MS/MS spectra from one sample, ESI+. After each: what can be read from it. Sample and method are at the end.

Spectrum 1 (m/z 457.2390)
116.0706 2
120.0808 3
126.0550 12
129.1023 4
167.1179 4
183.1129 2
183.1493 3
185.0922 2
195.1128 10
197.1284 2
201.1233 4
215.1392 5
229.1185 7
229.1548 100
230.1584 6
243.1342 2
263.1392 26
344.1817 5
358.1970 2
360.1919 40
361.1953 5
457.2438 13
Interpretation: No confident match or formula. Retention time: 2.6 min.

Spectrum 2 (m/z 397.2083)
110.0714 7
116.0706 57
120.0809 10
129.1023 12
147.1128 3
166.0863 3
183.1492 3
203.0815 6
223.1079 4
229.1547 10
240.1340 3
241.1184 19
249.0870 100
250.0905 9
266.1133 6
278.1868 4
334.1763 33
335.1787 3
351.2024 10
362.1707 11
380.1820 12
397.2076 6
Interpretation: Composition C18H29N4O6+; not identified further. Confidence 0.92. Retention time: 2.6 min.
Fragment ions: 110.0714: C5H8N3+; 116.0706: C5H10NO2+; 120.0809: C8H10N+; 203.0815: C11H11N2O2+ loss of C7H18N2O4; 229.1547: C11H21N2O3+ loss of C7H8N2O3; 241.1184: C11H17N2O4+ loss of C7H12N2O2; 249.0870: C12H13N2O4+ loss of C6H16N2O2; 266.1133: C12H16N3O4+ loss of C6H13NO2; 278.1868: C15H24N3O2+ loss of C3H5NO4; 334.1763: C17H24N3O4+ loss of CH5NO2; 351.2024: C17H27N4O4+ loss of CH2O2; 362.1707: C18H24N3O5+ loss of H2O + NH3; 380.1820: C18H26N3O6+ loss of NH3; 397.2076: C18H29N4O6+ (precursor)

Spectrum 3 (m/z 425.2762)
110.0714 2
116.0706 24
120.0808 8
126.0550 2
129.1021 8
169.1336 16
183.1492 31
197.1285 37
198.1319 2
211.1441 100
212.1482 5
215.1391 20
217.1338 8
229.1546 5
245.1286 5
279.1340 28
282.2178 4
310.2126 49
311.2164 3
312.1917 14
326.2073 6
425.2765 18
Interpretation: Ion C21H37N4O5+, likely [M+H]+ of C21H36N4O5; structure open. Confidence 0.97. Retention time: 2.6 min.
Fragment ions: 116.0706: C5H10NO2+; 120.0808: C8H10N+; 169.1336: C9H17N2O+; 183.1492: C10H19N2O+; 197.1285: C10H17N2O2+; 211.1441: C11H19N2O2+; 215.1391: C10H19N2O3+; 217.1338: C13H17N2O+; 229.1546: C11H21N2O3+ loss of C10H16N2O2; 279.1340: C14H19N2O4+ loss of C7H18N2O; 282.2178: C15H28N3O2+ loss of C6H9NO3; 310.2126: C16H28N3O3+ loss of C5H9NO2; 312.1917: C15H26N3O4+ loss of C6H11NO; 326.2073: C16H28N3O4+ loss of C5H9NO; 425.2765: C21H37N4O5+ (precursor)
Possible structures for C21H36N4O5 [M+H]+ (probability): CC(C)CC(N)C(=O)N1CCCC1C(=O)NC(C(=O)N1CCCC1C(=O)O)C(C)C (in silico): 0.14; CCC(C)C(N)C(=O)N1CCCC1C(=O)NC(C(=O)N1CCCC1C(=O)O)C(C)C (in silico): 0.04; none of these: 0.82

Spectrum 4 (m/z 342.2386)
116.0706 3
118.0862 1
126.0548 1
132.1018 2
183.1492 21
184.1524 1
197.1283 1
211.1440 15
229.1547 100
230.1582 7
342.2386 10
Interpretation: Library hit: diprotin A; C17H31N3O4; [M+H]+; C1CCC(C(=O)NC(C(=O)O)C(C)CC)N1C(=O)C(N)C(C)CC. A positional isomer or stereoisomer could give the same spectrum. Class: Organic acids and derivatives > Carboxylic acids and derivatives. Retention time: 2.6 min.
Fragment ions: 126.0548: C6H8NO2+; 132.1018: C6H14NO2+; 183.1492: C10H19N2O+ loss of C7H13NO3; 211.1440: C11H19N2O2+ loss of C6H13NO2; 229.1547: C11H21N2O3+ loss of C6H11NO; 342.2386: C17H32N3O4+ (precursor)

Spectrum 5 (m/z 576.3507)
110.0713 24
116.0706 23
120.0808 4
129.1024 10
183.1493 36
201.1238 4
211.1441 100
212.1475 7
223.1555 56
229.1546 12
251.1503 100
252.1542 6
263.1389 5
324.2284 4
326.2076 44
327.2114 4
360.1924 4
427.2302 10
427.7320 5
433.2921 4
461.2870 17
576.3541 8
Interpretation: Ion C28H46N7O6+, likely [M+H]+ of C28H45N7O6; structure open. Class: Polypeptides. Confidence 0.98. Retention time: 2.7 min.
Fragment ions: 110.0713: C5H8N3+; 116.0706: C5H10NO2+; 120.0808: C8H10N+; 183.1493: C10H19N2O+; 211.1441: C11H19N2O2+; 223.1555: C11H19N4O+; 229.1546: C11H21N2O3+; 263.1389: C14H19N2O3+; 324.2284: C17H30N3O3+; 427.2302: C18H31N6O6+ loss of C10H15N; 433.2921: C22H37N6O3+ loss of C6H9NO3; 461.2870: C23H37N6O4+ loss of C5H9NO2; 576.3541: C28H46N7O6+ (precursor)
Possible structures for C28H45N7O6 [M+H]+ (probability): CC(C)CC(NC(=O)C1CCCN1C(=O)C(CC(C)C)NC(=O)C(N)Cc1cnc[nH]1)C(=O)N1CCCC1C(=O)O: 0.13; CCC(C)C(NC(=O)C1CCCN1C(=O)C(NC(=O)C(N)Cc1cnc[nH]1)C(C)CC)C(=O)N1CCCC1C(=O)O (in silico): 0.04; CCC(C)C(NC(=O)C(N)Cc1cnc[nH]1)C(=O)N1CCCC1C(=O)NC(CC(C)C)C(=O)N1CCCC1C(=O)O (in silico): 0.03; none of these: 0.80

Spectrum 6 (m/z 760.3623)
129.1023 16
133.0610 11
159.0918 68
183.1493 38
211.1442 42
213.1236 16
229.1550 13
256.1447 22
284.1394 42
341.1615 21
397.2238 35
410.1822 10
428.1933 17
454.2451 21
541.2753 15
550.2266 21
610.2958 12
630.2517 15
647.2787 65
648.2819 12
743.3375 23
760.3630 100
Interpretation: Ion C34H50N9O11+, likely [M+H]+ of C34H49N9O11; structure open. Class: Polypeptides. Confidence 0.99. Retention time: 2.7 min.
Fragment ions: 133.0610: C4H9N2O3+; 159.0918: C10H11N2+; 183.1493: C10H19N2O+; 211.1442: C11H19N2O2+; 213.1236: C10H17N2O3+; 229.1550: C11H21N2O3+; 256.1447: C15H18N3O+; 284.1394: C16H18N3O2+; 341.1615: C18H21N4O3+; 630.2517: C28H36N7O10+ loss of C6H14N2O; 647.2787: C28H39N8O10+ loss of C6H11NO; 743.3375: C34H47N8O11+ loss of NH3; 760.3630: C34H50N9O11+ (precursor)

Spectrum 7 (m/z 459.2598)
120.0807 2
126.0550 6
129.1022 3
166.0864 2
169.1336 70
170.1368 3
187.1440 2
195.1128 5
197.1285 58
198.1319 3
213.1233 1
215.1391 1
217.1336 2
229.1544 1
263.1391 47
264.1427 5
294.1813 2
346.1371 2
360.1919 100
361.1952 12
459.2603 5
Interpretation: Ion C24H35N4O5+, likely [M+H]+ of C24H34N4O5; structure open. Class: Polypeptides. Confidence 0.99. Retention time: 2.7 min.
Fragment ions: 126.0550: C6H8NO2+; 169.1336: C9H17N2O+; 195.1128: C10H15N2O2+; 197.1285: C10H17N2O2+; 263.1391: C14H19N2O3+ loss of C10H16N2O2; 360.1919: C19H26N3O4+ loss of C5H9NO; 459.2603: C24H35N4O5+ (precursor)
Possible structures for C24H34N4O5 [M+H]+ (probability): CC(C)C(N)C(=O)N1CCCC1C(=O)N1CCCC1C(=O)NC(Cc1ccccc1)C(=O)O (in silico): 0.23; none of these: 0.77

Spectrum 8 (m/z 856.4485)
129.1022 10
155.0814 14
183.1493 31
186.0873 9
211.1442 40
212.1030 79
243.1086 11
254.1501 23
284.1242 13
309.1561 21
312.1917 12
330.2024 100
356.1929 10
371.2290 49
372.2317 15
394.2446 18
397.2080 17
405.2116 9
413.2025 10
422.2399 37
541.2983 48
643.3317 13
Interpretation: Not annotated. Retention time: 2.8 min.

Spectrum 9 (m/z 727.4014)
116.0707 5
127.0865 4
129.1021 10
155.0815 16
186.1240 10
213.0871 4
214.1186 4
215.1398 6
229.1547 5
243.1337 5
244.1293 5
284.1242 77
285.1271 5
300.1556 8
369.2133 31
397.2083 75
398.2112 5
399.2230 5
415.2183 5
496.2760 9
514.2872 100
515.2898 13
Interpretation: Ion C32H55N8O11+, likely [M+H]+ of C32H54N8O11; structure open. Class: Carboxylic acids and derivatives. Confidence 0.92. Retention time: 2.8 min.
Fragment ions: 116.0707: C5H10NO2+; 155.0815: C7H11N2O2+; 186.1240: C8H16N3O2+; 213.0871: C9H13N2O4+; 215.1398: C10H19N2O3+; 229.1547: C11H21N2O3+; 243.1337: C11H19N2O4+; 514.2872: C23H40N5O8+
Possible structures for C32H54N8O11 [M+H]+ (probability): CCC(C)C(NC(=O)C(CCC(=O)O)NC(=O)CNC(=O)C1CCCN1C(=O)C(NC(=O)C(N)CC(N)=O)C(C)C)C(=O)NC(C(=O)O)C(C)C (in silico): 0.08; CC(C)CC(NC(=O)C(CCC(=O)O)NC(=O)CNC(=O)C1CCCN1C(=O)C(NC(=O)C(N)CC(N)=O)C(C)C)C(=O)NC(C(=O)O)C(C)C (in silico): 0.03; none of these: 0.89

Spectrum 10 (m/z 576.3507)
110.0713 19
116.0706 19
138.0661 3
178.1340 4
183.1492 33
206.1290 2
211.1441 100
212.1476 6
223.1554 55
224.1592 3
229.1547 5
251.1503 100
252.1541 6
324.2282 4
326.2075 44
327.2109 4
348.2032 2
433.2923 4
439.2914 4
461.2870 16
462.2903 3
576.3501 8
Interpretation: Ion C28H46N7O6+, likely [M+H]+ of C28H45N7O6; structure open. Class: Polypeptides. Confidence 0.97. Retention time: 2.8 min.
Fragment ions: 110.0713: C5H8N3+; 116.0706: C5H10NO2+; 178.1340: C10H16N3+; 183.1492: C10H19N2O+; 211.1441: C11H19N2O2+; 223.1554: C11H19N4O+; 229.1547: C11H21N2O3+; 324.2282: C17H30N3O3+; 433.2923: C22H37N6O3+ loss of C6H9NO3; 461.2870: C23H37N6O4+ loss of C5H9NO2; 576.3501: C28H46N7O6+ (precursor)
Possible structures for C28H45N7O6 [M+H]+ (probability): CC(C)CC(NC(=O)C1CCCN1C(=O)C(CC(C)C)NC(=O)C(N)Cc1cnc[nH]1)C(=O)N1CCCC1C(=O)O: 0.30; CC(C)CC(N)C(=O)NC(Cc1cnc[nH]1)C(=O)N1CCCC1C(=O)NC(CC(C)C)C(=O)N1CCCC1C(=O)O (in silico): 0.04; none of these: 0.66

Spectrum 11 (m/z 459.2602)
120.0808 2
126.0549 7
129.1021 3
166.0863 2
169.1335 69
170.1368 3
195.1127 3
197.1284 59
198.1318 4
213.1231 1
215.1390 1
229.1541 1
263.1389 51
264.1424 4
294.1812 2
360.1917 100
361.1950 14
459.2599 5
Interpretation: Ion C24H35N4O5+, likely [M+H]+ of C24H34N4O5; structure open. Class: Polypeptides. Confidence 0.99. Retention time: 2.8 min.
Fragment ions: 126.0549: C6H8NO2+; 169.1335: C9H17N2O+; 197.1284: C10H17N2O2+; 263.1389: C14H19N2O3+ loss of C10H16N2O2; 360.1917: C19H26N3O4+ loss of C5H9NO; 459.2599: C24H35N4O5+ (precursor)
Possible structures for C24H34N4O5 [M+H]+ (probability): CC(C)C(N)C(=O)N1CCCC1C(=O)N1CCCC1C(=O)NC(Cc1ccccc1)C(=O)O (in silico): 0.23; none of these: 0.77

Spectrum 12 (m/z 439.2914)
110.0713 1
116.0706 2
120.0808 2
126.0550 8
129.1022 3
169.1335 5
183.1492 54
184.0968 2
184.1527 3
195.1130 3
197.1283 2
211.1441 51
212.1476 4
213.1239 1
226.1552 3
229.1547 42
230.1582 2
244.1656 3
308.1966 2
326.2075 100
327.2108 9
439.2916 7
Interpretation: Ion C22H39N4O5+, likely [M+H]+ of C22H38N4O5; structure open. Confidence 1.00. Retention time: 2.8 min.
Fragment ions: 126.0550: C6H8NO2+; 169.1335: C9H17N2O+; 183.1492: C10H19N2O+; 211.1441: C11H19N2O2+; 229.1547: C11H21N2O3+; 326.2075: C16H28N3O4+ loss of C6H11NO; 439.2916: C22H39N4O5+ (precursor)
Possible structures for C22H38N4O5 [M+H]+ (probability): CC(C)CC(N)C(=O)N1CCCC1C(=O)N1CCCC1C(=O)NC(CC(C)C)C(=O)O: 0.09; CCC(C)C(N)C(=O)N1CCCC1C(=O)N1CCCC1C(=O)NC(CC(C)C)C(=O)O (in silico): 0.07; CCC(C)C(NC(=O)C1CCCN1C(=O)C1CCCN1C(=O)C(N)CC(C)C)C(=O)O (in silico): 0.04; CCC(C)C(N)C(=O)N1CCCC1C(=O)N1CCCC1C(=O)NC(C(=O)O)C(C)CC (in silico): 0.04; none of these: 0.76

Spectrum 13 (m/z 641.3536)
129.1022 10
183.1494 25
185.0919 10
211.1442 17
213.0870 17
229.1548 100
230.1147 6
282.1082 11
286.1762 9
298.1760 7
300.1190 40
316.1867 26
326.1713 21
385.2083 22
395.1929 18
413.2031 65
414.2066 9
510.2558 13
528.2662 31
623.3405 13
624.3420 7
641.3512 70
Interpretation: Ion C29H49N6O10+, likely [M+H]+ of C29H48N6O10; structure open. Confidence 0.94. Retention time: 2.9 min.
Fragment ions: 183.1494: C10H19N2O+; 185.0919: C8H13N2O3+; 211.1442: C11H19N2O2+; 213.0870: C9H13N2O4+; 229.1548: C11H21N2O3+; 282.1082: C12H16N3O5+; 286.1762: C13H24N3O4+; 298.1760: C14H24N3O4+; 300.1190: C12H18N3O6+; 316.1867: C14H26N3O5+; 326.1713: C15H24N3O5+; 413.2031: C18H29N4O7+; 510.2558: C23H36N5O8+ loss of C6H13NO2; 528.2662: C23H38N5O9+ loss of C6H11NO; 623.3405: C29H47N6O9+ loss of H2O; 641.3512: C29H49N6O10+ (precursor)

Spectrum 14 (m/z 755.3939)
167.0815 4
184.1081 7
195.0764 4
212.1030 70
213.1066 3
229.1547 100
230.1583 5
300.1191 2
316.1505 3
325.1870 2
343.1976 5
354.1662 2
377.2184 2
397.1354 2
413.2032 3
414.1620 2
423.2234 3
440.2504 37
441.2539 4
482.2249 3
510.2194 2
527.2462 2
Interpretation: Ion C33H55N8O12+, likely [M+H]+ of C33H54N8O12; structure open. Confidence 0.94. Retention time: 2.9 min.
Fragment ions: 167.0815: C8H11N2O2+; 184.1081: C8H14N3O2+; 212.1030: C9H14N3O3+; 229.1547: C11H21N2O3+

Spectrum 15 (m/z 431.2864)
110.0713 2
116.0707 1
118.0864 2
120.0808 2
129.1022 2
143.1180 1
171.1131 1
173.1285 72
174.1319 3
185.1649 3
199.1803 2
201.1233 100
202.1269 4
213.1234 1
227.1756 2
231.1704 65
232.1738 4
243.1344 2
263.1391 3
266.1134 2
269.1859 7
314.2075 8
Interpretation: Ion C20H39N4O6+, likely [M+H]+ of C20H38N4O6; structure open. Confidence 0.97. Retention time: 2.9 min.
Fragment ions: 173.1285: C8H17N2O2+; 201.1233: C9H17N2O3+; 231.1704: C11H23N2O3+; 269.1859: C14H25N2O3+ loss of C6H14N2O3; 314.2075: C15H28N3O4+ loss of C5H11NO2
Possible structures for C20H38N4O6 [M+H]+ (probability): CC(C)CC(NC(=O)C(NC(=O)C(NC(=O)C(N)C(C)O)C(C)C)C(C)C)C(=O)O (in silico): 0.08; CCC(C)C(NC(=O)C(NC(=O)C(NC(=O)C(N)C(C)O)C(C)C)C(C)C)C(=O)O (in silico): 0.06; none of these: 0.86

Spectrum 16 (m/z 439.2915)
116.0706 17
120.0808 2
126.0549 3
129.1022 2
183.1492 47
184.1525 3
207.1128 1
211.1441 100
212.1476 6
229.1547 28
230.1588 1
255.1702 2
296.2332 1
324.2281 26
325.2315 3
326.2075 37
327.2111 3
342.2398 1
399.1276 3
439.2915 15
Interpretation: Ion C22H39N4O5+, likely [M+H]+ of C22H38N4O5; structure open. Confidence 0.96. Retention time: 3.0 min.
Fragment ions: 116.0706: C5H10NO2+; 183.1492: C10H19N2O+; 211.1441: C11H19N2O2+; 229.1547: C11H21N2O3+; 324.2281: C17H30N3O3+ loss of C5H9NO2; 326.2075: C16H28N3O4+ loss of C6H11NO; 439.2915: C22H39N4O5+ (precursor)
Possible structures for C22H38N4O5 [M+H]+ (probability): CC(C)CC(N)C(=O)N1CCCC1C(=O)N1CCCC1C(=O)NC(CC(C)C)C(=O)O: 0.09; CCC(C)C(N)C(=O)N1CCCC1C(=O)N1CCCC1C(=O)NC(CC(C)C)C(=O)O (in silico): 0.07; CCC(C)C(NC(=O)C1CCCN1C(=O)C1CCCN1C(=O)C(N)CC(C)C)C(=O)O (in silico): 0.04; CCC(C)C(N)C(=O)N1CCCC1C(=O)N1CCCC1C(=O)NC(C(=O)O)C(C)CC (in silico): 0.04; none of these: 0.76

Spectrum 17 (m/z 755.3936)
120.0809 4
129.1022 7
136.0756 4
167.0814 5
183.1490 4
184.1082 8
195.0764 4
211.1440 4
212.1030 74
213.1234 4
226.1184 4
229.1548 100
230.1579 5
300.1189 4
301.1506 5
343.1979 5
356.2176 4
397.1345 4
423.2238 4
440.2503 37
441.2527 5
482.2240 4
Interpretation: Ion C33H55N8O12+, likely [M+H]+ of C33H54N8O12; structure open. Confidence 0.91. Retention time: 3.0 min.
Fragment ions: 120.0809: C8H10N+; 136.0756: C8H10NO+; 167.0814: C8H11N2O2+; 183.1490: C10H19N2O+; 184.1082: C8H14N3O2+; 212.1030: C9H14N3O3+; 229.1548: C11H21N2O3+

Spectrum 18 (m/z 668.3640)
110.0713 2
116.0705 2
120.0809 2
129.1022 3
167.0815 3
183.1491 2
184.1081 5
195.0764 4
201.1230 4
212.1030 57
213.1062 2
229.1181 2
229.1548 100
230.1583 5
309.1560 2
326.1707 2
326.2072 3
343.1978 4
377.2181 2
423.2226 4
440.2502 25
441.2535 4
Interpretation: Ion C30H50N7O10+, likely [M+H]+ of C30H49N7O10; structure open. Class: Peptidomimetics. Confidence 0.99. Retention time: 3.0 min.
Fragment ions: 184.1081: C8H14N3O2+; 212.1030: C9H14N3O3+; 229.1548: C11H21N2O3+

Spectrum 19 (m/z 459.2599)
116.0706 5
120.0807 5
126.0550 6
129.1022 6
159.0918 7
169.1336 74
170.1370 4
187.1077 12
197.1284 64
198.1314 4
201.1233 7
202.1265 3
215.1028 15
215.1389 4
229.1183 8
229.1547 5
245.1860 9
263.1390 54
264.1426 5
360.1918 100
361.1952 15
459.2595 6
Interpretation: Ion C24H35N4O5+, likely [M+H]+ of C24H34N4O5; structure open. Class: Polypeptides. Confidence 0.96. Retention time: 3.0 min.
Fragment ions: 116.0706: C5H10NO2+; 120.0807: C8H10N+; 126.0550: C6H8NO2+; 159.0918: C10H11N2+; 169.1336: C9H17N2O+; 187.1077: C8H15N2O3+; 197.1284: C10H17N2O2+; 201.1233: C9H17N2O3+; 215.1028: C9H15N2O4+; 215.1389: C10H19N2O3+; 229.1183: C10H17N2O4+; 229.1547: C11H21N2O3+; 245.1860: C12H25N2O3+; 263.1390: C14H19N2O3+ loss of C10H16N2O2; 360.1918: C19H26N3O4+ loss of C5H9NO; 459.2595: C24H35N4O5+ (precursor)
Possible structures for C24H34N4O5 [M+H]+ (probability): CC(C)C(N)C(=O)N1CCCC1C(=O)N1CCCC1C(=O)NC(Cc1ccccc1)C(=O)O (in silico): 0.23; none of these: 0.77

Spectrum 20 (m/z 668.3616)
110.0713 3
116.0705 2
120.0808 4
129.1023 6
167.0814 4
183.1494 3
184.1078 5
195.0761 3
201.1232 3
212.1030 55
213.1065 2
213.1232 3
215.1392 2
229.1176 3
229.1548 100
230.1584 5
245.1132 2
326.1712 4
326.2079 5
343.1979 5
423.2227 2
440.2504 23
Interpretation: Ion C30H50N7O10+, likely [M+H]+ of C30H49N7O10; structure open. Class: Peptidomimetics. Confidence 0.97. Retention time: 3.0 min.
Fragment ions: 184.1078: C8H14N3O2+; 212.1030: C9H14N3O3+; 229.1548: C11H21N2O3+

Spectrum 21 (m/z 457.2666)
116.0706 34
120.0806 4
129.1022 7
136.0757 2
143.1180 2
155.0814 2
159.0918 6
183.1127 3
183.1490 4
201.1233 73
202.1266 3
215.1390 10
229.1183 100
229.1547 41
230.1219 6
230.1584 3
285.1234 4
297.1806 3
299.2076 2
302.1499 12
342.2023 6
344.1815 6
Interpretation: Ion C21H37N4O7+, likely [M+H]+ of C21H36N4O7; structure open. Confidence 0.98. Retention time: 3.0 min.
Fragment ions: 116.0706: C5H10NO2+; 159.0918: C10H11N2+; 183.1490: C10H19N2O+; 201.1233: C9H17N2O3+; 215.1390: C10H19N2O3+; 229.1183: C10H17N2O4+; 229.1547: C11H21N2O3+; 302.1499: C18H22O4+•; 342.2023: C16H28N3O5+ loss of C5H9NO2; 344.1815: C15H26N3O6+ loss of C6H11NO

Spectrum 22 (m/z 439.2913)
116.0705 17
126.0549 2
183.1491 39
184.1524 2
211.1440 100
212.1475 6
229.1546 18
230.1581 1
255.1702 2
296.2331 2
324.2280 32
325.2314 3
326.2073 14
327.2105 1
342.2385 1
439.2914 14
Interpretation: Ion C22H39N4O5+, likely [M+H]+ of C22H38N4O5; structure open. Class: Polypeptides. Confidence 0.97. Retention time: 3.1 min.
Fragment ions: 116.0705: C5H10NO2+; 183.1491: C10H19N2O+; 211.1440: C11H19N2O2+; 229.1546: C11H21N2O3+; 324.2280: C17H30N3O3+ loss of C5H9NO2; 326.2073: C16H28N3O4+ loss of C6H11NO; 439.2914: C22H39N4O5+ (precursor)
Possible structures for C22H38N4O5 [M+H]+ (probability): CC(C)CC(N)C(=O)N1CCCC1C(=O)NC(CC(C)C)C(=O)N1CCCC1C(=O)O (in silico): 0.07; CCC(C)C(N)C(=O)N1CCCC1C(=O)NC(CC(C)C)C(=O)N1CCCC1C(=O)O (in silico): 0.04; CCC(C)C(NC(=O)C1CCCN1C(=O)C(N)CC(C)C)C(=O)N1CCCC1C(=O)O (in silico): 0.03; none of these: 0.86

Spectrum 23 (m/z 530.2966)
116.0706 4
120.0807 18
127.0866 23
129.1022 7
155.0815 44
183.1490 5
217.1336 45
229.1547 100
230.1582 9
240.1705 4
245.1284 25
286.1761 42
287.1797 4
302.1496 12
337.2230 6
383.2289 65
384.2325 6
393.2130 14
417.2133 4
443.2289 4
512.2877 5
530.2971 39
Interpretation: Ion C27H40N5O6+, likely [M+H]+ of C27H39N5O6; structure open. Class: Polypeptides. Confidence 1.00. Retention time: 3.1 min.
Fragment ions: 120.0807: C8H10N+; 127.0866: C6H11N2O+; 155.0815: C7H11N2O2+; 183.1490: C10H19N2O+; 217.1336: C13H17N2O+; 229.1547: C11H21N2O3+; 240.1705: C12H22N3O2+; 245.1284: C14H17N2O2+; 286.1761: C13H24N3O4+; 302.1496: C16H20N3O3+; 337.2230: C17H29N4O3+ loss of C10H11NO3; 383.2289: C18H31N4O5+ loss of C9H9NO; 393.2130: C19H29N4O5+ loss of C8H11NO; 443.2289: C23H31N4O5+ loss of C4H9NO; 512.2877: C27H38N5O5+ loss of H2O; 530.2971: C27H40N5O6+ (precursor)
Possible structures for C27H39N5O6 [M+H]+ (probability): CCC(C)C(NC(=O)C1CCCN1C(=O)CNC(=O)C1CCCN1C(=O)C(N)Cc1ccccc1)C(=O)O: 0.30; CC(C)CC(NC(=O)C1CCCN1C(=O)CNC(=O)C1CCCN1C(=O)C(N)Cc1ccccc1)C(=O)O (in silico): 0.07; none of these: 0.63

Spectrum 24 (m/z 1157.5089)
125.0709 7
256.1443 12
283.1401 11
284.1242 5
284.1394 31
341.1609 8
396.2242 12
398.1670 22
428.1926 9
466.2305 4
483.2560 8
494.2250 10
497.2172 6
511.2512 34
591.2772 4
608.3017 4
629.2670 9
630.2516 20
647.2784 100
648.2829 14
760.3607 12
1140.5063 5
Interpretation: Not annotated. Retention time: 3.1 min.

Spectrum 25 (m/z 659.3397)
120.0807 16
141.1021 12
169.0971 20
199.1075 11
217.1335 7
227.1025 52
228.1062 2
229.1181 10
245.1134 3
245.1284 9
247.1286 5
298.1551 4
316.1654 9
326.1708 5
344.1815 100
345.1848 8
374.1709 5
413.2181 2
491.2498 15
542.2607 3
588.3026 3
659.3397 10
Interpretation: Ion C32H47N6O9+, likely [M+H]+ of C32H46N6O9; structure open. Class: Carboxylic acids and derivatives. Confidence 1.00. Retention time: 3.2 min.
Fragment ions: 120.0807: C8H10N+; 141.1021: C7H13N2O+; 169.0971: C8H13N2O2+; 199.1075: C9H15N2O3+; 217.1335: C13H17N2O+; 227.1025: C10H15N2O4+; 229.1181: C10H17N2O4+; 245.1284: C14H17N2O2+; 247.1286: C10H19N2O5+; 298.1551: C17H20N3O2+; 316.1654: C17H22N3O3+; 326.1708: C15H24N3O5+; 344.1815: C15H26N3O6+; 374.1709: C19H24N3O5+; 491.2498: C24H35N4O7+ loss of C8H12N2O2; 659.3397: C32H47N6O9+ (precursor)
Possible structures for C32H46N6O9 [M+H]+ (probability): CC(N)C(=O)N1CCCC1C(=O)NC(Cc1ccccc1)C(=O)N1CCCC1C(=O)NC(CCC(=O)O)C(=O)NC(C(=O)O)C(C)C (in silico): 0.23; none of these: 0.77

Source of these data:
Sample origin: Streptomyces sp.
Instrument: Q Exactive
Sample metadata: time: 14 days; medium: ISP-2 agar; material: culture extract; method: C18 reversed phase, positive mode DDA, Q Exactive; extract: methanol
Study: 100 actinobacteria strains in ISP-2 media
